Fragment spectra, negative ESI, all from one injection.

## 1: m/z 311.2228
183.012 376
249.223 999 C17H29O- (loss of CH2O3)
267.233 855 C17H31O2- (loss of CO2)
311.223 975 C18H31O4- (precursor)
Call: Ion C18H31O4-, likely [M-H]- of C18H32O4; structure open. (p = 0.96).

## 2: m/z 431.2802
95.050 119 C6H7O-
327.270 119 C23H35O-
341.285 66 C24H37O- (loss of C2H2O4)
343.301 418 C24H39O- (loss of C2O4)
387.291 504 C25H39O3- (loss of CO2)
431.279 999 C26H39O5- (precursor)
Call: Ion C26H39O5-, likely [M-H]- of C26H40O5; structure open. (p = 0.99).

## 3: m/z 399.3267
69.034 38 C4H5O-
107.050 212 C7H7O-
109.066 39 C7H9O-
325.253 68
325.291 216 C24H37- (loss of C3H6O2)
327.270 166 C23H35O- (loss of C4H8O)
341.248 29 C23H33O2- (loss of C4H10)
363.306 21 C27H39- (loss of 2 H2O)
381.317 123 C27H41O- (loss of H2O)
399.327 999 C27H43O2- (precursor)
Call: Composition C27H43O2-; not identified further. Class: Steroids and steroid derivatives. (p = 1.00).

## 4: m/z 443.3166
59.014 237 C2H3O2-
101.061 83 C5H9O2-
121.066 999 C8H9O-
287.238 81 C20H31O-
325.254 147 C23H33O-
327.269 85 C23H35O-
407.295 67 C28H39O2- (loss of 2 H2O)
425.306 108 C28H41O3- (loss of H2O)
443.317 637 C28H43O4- (precursor)
Call: Composition C28H43O4-; not identified further. (p = 1.00).

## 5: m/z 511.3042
107.050 316 C7H7O-
325.290 611 C24H37-
327.269 227 C23H35O-
381.317 251 C27H41O-
399.327 953 C27H43O2-
511.304 999 C29H44NaO6- (precursor)
Call: Ion C29H44NaO6-, likely [M-H+HCOONa]- of C28H44O4; structure open. Class: Steroids and steroid derivatives. Another ion of the same compound would help confirm this. (p = 0.92).

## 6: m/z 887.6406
325.290 152 C24H37-
381.316 142 C27H41O-
399.327 999 C27H43O2-
443.317 774 C28H43O4-
Call: Composition C56H87O8-; not identified further. (p = 0.98).

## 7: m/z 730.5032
78.959 55 O3P-
183.139 63 C11H19O2-
195.139 91 C12H19O2-
255.233 356 C16H31O2-
277.217 92 C18H29O2-
295.228 600 C18H31O3-
452.279 39 C21H43NO7P-
730.505 999 C39H73NO9P- (precursor)
Call: Lipid PE 34:2;O (C39H74NO9P, [M-H]-); chains and positions are not fixed. (p = 1.00).

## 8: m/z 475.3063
59.013 62 C2H3O2-
97.030 129 C5H5O2-
315.269 223 C22H35O-
369.317 51 C26H41O-
413.306 49 C27H41O3- (loss of CH2O3)
431.317 345 C27H43O4- (loss of CO2)
475.306 999 C28H43O6- (precursor)
Call: Composition C28H43O6-; not identified further. (p = 1.00).

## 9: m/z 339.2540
183.012 178
295.264 643 C19H35O2- (loss of CO2)
339.254 999 C20H35O4- (precursor)
Call: Ion C20H35O4-, likely [M-H]- of C20H36O4; structure open. (p = 0.93).

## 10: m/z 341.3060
295.300 58 C20H39O- (loss of CH2O2)
297.276 26
341.306 999 C21H41O3- (precursor)
Call: Composition C21H41O3-; not identified further. Class: Fatty Acyls. (p = 1.00).

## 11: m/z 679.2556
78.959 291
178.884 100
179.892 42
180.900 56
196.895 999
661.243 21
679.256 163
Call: No annotation.

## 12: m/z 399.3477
297.243 999 C18H33O3-
298.247 200
339.254 513
340.257 109
399.348 77 C24H47O4- (precursor)
Call: Composition C24H47O4-; not identified further. (p = 0.92).

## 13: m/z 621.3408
78.959 483 O3P-
97.066 161 C6H9O-
123.082 98 C8H11O-
125.097 965 C8H13O-
138.980 117 C2H4O5P-
171.103 166 C9H15O3-
187.098 546 C9H15O4-
255.233 164 C16H31O2-
365.101 101 C14H22O9P-
621.339 999 C30H54O11P- (precursor)
Call: Ion C30H54O11P-, likely [M-H]- of C30H55O11P; structure open. Class: Glycerophospholipids. (p = 0.98).

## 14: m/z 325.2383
113.097 48 C7H13O-
152.996 52
153.129 41 C10H17O-
171.103 350 C9H15O3-
185.118 419 C10H17O3-
211.134 452 C12H19O3-
225.150 647 C13H21O3-
279.233 90 C18H31O2- (loss of CH2O2)
281.249 77 C18H33O2- (loss of CO2)
289.217 60 C19H29O2- (loss of 2 H2O)
307.192 82
307.228 999 C19H31O3- (loss of H2O)
325.238 119 C19H33O4- (precursor)
Call: Composition C19H33O4-; not identified further. (p = 1.00).

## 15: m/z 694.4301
78.959 614 O3P-
152.996 105 C3H6O5P-
171.103 999 C9H15O3-
255.233 563 C16H31O2-
579.331 239 C28H52O10P-
634.409 932 C32H61NO9P- (loss of C2H4O2)
694.426 425 C34H65NO11P- (precursor)
Call: Composition C34H65NO11P-; not identified further. Class: Glycerophospholipids. (p = 1.00).

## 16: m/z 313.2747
57.034 151 C3H5O-
69.034 45 C4H5O-
267.270 314 C18H35O- (loss of CH2O2)
313.275 999 C19H37O3- (precursor)
Call: Composition C19H37O3-; not identified further. (p = 1.00).

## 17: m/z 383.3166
321.316 266 C22H41O- (loss of CH2O3)
365.306 104 C23H41O3- (loss of H2O)
383.317 999 C23H43O4- (precursor)
Call: Ion C23H43O4-, likely [M-H]- of C23H44O4; structure open. Class: Fatty Acyls. (p = 0.91).

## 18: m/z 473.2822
78.959 17 O3P-
189.129 13
205.160 364 C14H21O-
209.073 9
267.115 18 C14H20O3P-
443.236 13
457.251 207 C27H38O4P- (loss of CH4)
473.283 999 C28H42O4P- (precursor)
Call: Ion C28H42O4P-, likely [M-H]- of C28H43O4P; structure open. (p = 0.99).
Candidates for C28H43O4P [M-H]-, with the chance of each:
- bis(2,4-ditert-butylphenyl) hydrogen phosphate, CC(C)(C)c1ccc(OP(=O)(O)Oc2ccc(C(C)(C)C)cc2C(C)(C)C)c(C(C)(C)C)c1 (0.44)
- bis(3,5-ditert-butyl-4-hydroxyphenyl)phosphinic acid, CC(C)(C)c1cc(P(=O)(O)c2cc(C(C)(C)C)c(O)c(C(C)(C)C)c2)cc(C(C)(C)C)c1O (0.11)
- bis(3,5-ditert-butylphenyl) hydrogen phosphate, CC(C)(C)c1cc(OP(=O)(O)Oc2cc(C(C)(C)C)cc(C(C)(C)C)c2)cc(C(C)(C)C)c1 (0.04)
- not listed (0.41)

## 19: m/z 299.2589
225.222 22 C15H29O- (loss of C3H6O2)
249.224 18
251.238 71 C17H31O- (loss of CH4O2)
253.254 503 C17H33O- (loss of CH2O2)
299.259 999 C18H35O3- (precursor)
Call: Composition C18H35O3-; not identified further. Class: Fatty Acyls. (p = 1.00).

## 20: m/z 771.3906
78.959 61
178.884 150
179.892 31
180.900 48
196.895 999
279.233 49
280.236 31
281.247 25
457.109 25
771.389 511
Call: Unknown.

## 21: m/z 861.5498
78.959 109 O3P-
96.970 31 H2O4P-
152.996 66 C3H6O5P-
223.002 24 C6H8O7P-
241.012 123 C6H10O8P-
279.233 211 C18H31O2-
283.264 222 C18H35O2-
419.257 31 C21H40O6P-
581.310 25 C27H50O11P-
861.552 999 C45H82O13P- (precursor)
Call: [M-H]- of PI 18:0_18:2, C45H83O13P (rule-based lipid annotation).

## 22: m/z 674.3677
78.959 186 O3P-
125.097 332 C8H13O-
152.996 146 C3H6O5P-
187.097 457 C9H15O4-
255.233 111 C16H31O2-
256.236 92
279.233 95 C18H31O2-
392.229 49 C18H34NO8-
394.127 72 C15H25NO9P-
674.368 999 C33H57NO11P- (precursor)
Call: Ion C33H57NO11P-, likely [M-H]- of C33H58NO11P; structure open. Class: Glycerophospholipids. (p = 0.97).
